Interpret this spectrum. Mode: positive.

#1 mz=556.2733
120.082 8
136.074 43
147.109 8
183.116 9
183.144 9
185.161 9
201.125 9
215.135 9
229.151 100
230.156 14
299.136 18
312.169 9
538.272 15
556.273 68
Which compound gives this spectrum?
C26H39N5NaO7+; most likely C26H39N5O7 as [M+Na]+. No structure assigned. This ion alone may not settle the call. Elutes at 190 s.
Annotated peaks: 136.074: C8H10NO+; 183.116: C14H15+; 215.135: C8H20N2NaO3+; 556.273: precursor

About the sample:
Source given for the study: animalia
Mass spectrometer: maXis
Preparation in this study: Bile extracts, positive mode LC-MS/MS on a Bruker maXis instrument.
Run details: method: positive mode LC-MS/MS, maXis; material: intestine
Data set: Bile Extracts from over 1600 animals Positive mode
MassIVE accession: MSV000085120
